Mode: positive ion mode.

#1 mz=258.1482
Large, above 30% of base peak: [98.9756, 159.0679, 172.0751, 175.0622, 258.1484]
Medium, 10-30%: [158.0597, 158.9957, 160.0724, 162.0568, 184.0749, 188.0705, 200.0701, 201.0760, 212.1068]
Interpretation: Fragments: 200.0701 C12H10NO2+, 172.0751 C11H10NO+. Ion C16H20NO2+, likely [M+H]+ of C16H19NO2; structure open. Likely class: Quinolines and derivatives. Elutes at 4.9 min.

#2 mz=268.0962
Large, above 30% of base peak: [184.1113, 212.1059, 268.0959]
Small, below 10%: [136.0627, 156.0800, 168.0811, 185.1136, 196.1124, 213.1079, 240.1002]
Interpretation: Fragment formulas: 240.1002 C15H14NO2+, 212.1059 C14H14NO+, 196.1124 C14H14N+, 184.1113 C13H14N+, 168.0811 C12H10N+, 156.0800 C11H10N+. Composition C16H14NO3+; not identified further. Likely class: Coumarins and derivatives. Elutes at 5.1 min.

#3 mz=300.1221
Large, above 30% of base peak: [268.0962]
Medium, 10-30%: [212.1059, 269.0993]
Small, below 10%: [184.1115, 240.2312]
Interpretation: Assigned ions: 268.0962 C16H14NO3+, 212.1059 C14H14NO+, 184.1115 C13H14N+. Ion C17H18NO4+, likely [M+H]+ of C17H17NO4; structure open. Likely class: Coumarins and derivatives. Elutes at 5.1 min.
Ranked candidates for C17H17NO4 [M+H]+: 0.20 COC(=O)c1cc2cc3c4c(c2oc1=O)CCCN4CCC3 (in silico); 0.80 none of these

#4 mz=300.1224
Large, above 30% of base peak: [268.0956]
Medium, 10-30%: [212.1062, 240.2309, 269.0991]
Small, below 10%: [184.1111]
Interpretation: Fragment formulas: 268.0956 C16H14NO3+, 212.1062 C14H14NO+, 184.1111 C13H14N+. Ion C17H18NO4+, likely [M+H]+ of C17H17NO4; structure open. Elutes at 5.1 min.
Ranked candidates for C17H17NO4 [M+H]+: 0.21 COC(=O)c1cc2cc3c4c(c2oc1=O)CCCN4CCC3 (in silico); 0.79 none of these

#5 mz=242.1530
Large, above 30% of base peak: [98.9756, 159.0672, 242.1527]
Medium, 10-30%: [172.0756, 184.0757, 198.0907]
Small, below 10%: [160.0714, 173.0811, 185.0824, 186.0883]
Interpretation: Assigned ions: 198.0907 C13H12NO+, 184.0757 C12H10NO+, 172.0756 C11H10NO+. Composition C16H20NO+; not identified further. Likely class: Quinolines and derivatives. Elutes at 5.1 min.

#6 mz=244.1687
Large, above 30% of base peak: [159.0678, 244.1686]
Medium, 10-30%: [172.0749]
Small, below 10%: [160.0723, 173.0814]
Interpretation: Best structure, with high confidence: HHQ, CCCCCCCc1cc(=O)c2ccccc2[nH]1 (C16H21NO, [M+H]+). Likely class: Quinolines and derivatives. Elutes at 5.2 min.
Ranked candidates for C16H21NO [M+H]+: 1.00 HHQ, CCCCCCCc1cc(=O)c2ccccc2[nH]1; 0.00 none of these

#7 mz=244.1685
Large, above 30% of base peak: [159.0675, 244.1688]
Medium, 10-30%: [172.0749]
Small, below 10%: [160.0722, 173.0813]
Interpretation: Best structure, with high confidence: HHQ, CCCCCCCc1cc(=O)c2ccccc2[nH]1 (C16H21NO, [M+H]+). Likely class: Quinolines and derivatives. Elutes at 5.3 min.
Ranked candidates for C16H21NO [M+H]+: 1.00 HHQ, CCCCCCCc1cc(=O)c2ccccc2[nH]1; 0.00 none of these

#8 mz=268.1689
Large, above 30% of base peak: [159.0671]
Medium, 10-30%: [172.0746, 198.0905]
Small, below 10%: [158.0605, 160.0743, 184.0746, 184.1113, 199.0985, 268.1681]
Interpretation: Peaks explained: 198.0905 C13H12NO+, 172.0746 C11H10NO+, 160.0743 C10H10NO+. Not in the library, but it fragments like 2-(hept-2-en-1-yl)quinolin-4(1H)-one (CCCCC=CCc1cc(=O)c2ccccc2[nH]1) offset by +26.0157 = +C2H2. So [M+H]+ of C18H21NO. Most simply C2H2 more (two carbons and a double bond), position undetermined. Elutes at 5.5 min.

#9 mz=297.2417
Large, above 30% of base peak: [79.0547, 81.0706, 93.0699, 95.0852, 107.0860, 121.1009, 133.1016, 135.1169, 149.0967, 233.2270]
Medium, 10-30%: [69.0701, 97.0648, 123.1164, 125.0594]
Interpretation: Peaks explained: 135.1169 C10H15+, 121.1009 C9H13+. Composition C18H33O3+; not identified further. Elutes at 5.6 min.

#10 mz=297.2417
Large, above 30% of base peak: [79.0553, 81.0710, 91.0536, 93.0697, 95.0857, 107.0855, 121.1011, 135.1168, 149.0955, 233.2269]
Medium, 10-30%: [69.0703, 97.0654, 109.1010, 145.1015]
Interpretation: Fragment formulas: 135.1168 C10H15+, 121.1011 C9H13+, 107.0855 C8H11+, 93.0697 C7H9+. Composition C18H33O3+; not identified further. Elutes at 5.6 min.

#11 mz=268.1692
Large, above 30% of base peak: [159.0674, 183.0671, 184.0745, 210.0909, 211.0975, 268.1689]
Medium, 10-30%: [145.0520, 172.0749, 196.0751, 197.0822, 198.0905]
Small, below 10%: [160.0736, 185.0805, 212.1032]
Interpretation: Fragment formulas: 210.0909 C14H12NO+, 198.0905 C13H12NO+, 196.0751 C13H10NO+, 184.0745 C12H10NO+, 172.0749 C11H10NO+. Formula only (level 4): C18H21NO, [M+H]+. Elutes at 5.7 min.

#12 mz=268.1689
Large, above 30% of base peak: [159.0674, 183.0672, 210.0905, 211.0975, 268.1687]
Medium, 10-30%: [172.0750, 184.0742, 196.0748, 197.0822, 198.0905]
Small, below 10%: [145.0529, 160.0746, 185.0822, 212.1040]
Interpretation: Peaks explained: 210.0905 C14H12NO+, 196.0748 C13H10NO+, 184.0742 C12H10NO+. Formula C18H21NO ([M+H]+), rings plus double bonds: 9. No structure assigned. Elutes at 5.8 min.

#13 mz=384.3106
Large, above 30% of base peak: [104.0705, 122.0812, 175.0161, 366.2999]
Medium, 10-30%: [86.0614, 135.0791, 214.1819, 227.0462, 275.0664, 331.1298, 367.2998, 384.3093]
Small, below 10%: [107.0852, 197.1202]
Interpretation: Fragments: 366.2999 C22H40NO3+, 122.0812 C4H12NO3+, 107.0852 C8H11+, 104.0705 C4H10NO2+. Composition C22H42NO4+; not identified further. Elutes at 5.8 min.

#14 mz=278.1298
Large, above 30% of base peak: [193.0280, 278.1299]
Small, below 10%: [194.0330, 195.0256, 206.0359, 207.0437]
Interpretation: Ion C16H21ClNO+, likely [M+H]+ of C16H20ClNO; structure open. Likely class: Quinolines and derivatives. Elutes at 5.8 min.

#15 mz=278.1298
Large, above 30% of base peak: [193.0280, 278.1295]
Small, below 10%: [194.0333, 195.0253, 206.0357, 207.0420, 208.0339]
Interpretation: Ion C16H21ClNO+, likely [M+H]+ of C16H20ClNO; structure open. Likely class: Quinolines and derivatives. Elutes at 5.9 min.

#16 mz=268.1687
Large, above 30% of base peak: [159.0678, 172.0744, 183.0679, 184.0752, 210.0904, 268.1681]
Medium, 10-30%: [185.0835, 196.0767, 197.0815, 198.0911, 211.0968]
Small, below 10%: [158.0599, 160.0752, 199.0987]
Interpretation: Assigned ions: 210.0904 C14H12NO+, 198.0911 C13H12NO+, 184.0752 C12H10NO+, 172.0744 C11H10NO+, 160.0752 C10H10NO+, 158.0599 C10H8NO+. C18H22NO+ fits the precursor and fragments; [M+H]+ of C18H21NO. Structure not assigned. Elutes at 5.9 min.

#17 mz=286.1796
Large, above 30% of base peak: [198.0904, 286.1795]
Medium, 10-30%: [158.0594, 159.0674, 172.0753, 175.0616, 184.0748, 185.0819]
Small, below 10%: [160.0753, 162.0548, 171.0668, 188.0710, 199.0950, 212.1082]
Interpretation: Assigned ions: 198.0904 C13H12NO+, 184.0748 C12H10NO+, 158.0594 C10H8NO+. Level 2: C18H23NO2 | [M+H]+ | CCCCCC=CCc1c(C)c(O)c2ccccc2[n+]1[O-] Isomers are not excluded. Elutes at 6.0 min.

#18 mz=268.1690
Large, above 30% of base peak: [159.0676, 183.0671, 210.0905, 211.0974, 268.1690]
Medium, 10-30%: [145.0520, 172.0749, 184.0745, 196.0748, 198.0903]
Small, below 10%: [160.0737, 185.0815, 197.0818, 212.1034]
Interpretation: Assigned ions: 210.0905 C14H12NO+, 198.0903 C13H12NO+, 196.0748 C13H10NO+, 184.0745 C12H10NO+, 172.0749 C11H10NO+. Formula only (level 4): C18H21NO, [M+H]+. Elutes at 6.0 min.

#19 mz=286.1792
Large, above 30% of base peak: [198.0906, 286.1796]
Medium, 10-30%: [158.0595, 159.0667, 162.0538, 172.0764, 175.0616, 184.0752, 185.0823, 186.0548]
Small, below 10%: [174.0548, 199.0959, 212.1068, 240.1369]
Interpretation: Main product ions: 198.0906 C13H12NO+, 186.0548 C11H8NO2+, 184.0752 C12H10NO+, 158.0595 C10H8NO+. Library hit: c1(CC=CCCCCC)c(C)c(O)c2ccccc2[n+]1[O-]; C18H23NO2; [M+H]+. Elutes at 6.0 min.

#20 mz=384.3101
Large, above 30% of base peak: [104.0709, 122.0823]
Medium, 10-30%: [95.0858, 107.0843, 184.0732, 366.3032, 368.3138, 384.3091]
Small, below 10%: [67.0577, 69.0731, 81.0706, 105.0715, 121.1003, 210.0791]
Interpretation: Main product ions: 121.1003 C9H13+, 107.0843 C8H11+, 104.0709 C4H10NO2+, 95.0858 C7H11+, 81.0706 C6H9+. Composition C22H42NO4+; not identified further. Elutes at 6.1 min.

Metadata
Species: Pseudomonas aeruginosa
Instrument: impact
Study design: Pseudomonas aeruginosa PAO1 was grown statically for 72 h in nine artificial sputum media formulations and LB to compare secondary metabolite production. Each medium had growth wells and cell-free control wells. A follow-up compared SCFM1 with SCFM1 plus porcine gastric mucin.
Time: 72 h
Medium: Soothill artificial sputum medium
Porcine gastric mucin % w/v: 0.5
Strain: PAO1
Setting: static 24-well plate, 37 C
Study: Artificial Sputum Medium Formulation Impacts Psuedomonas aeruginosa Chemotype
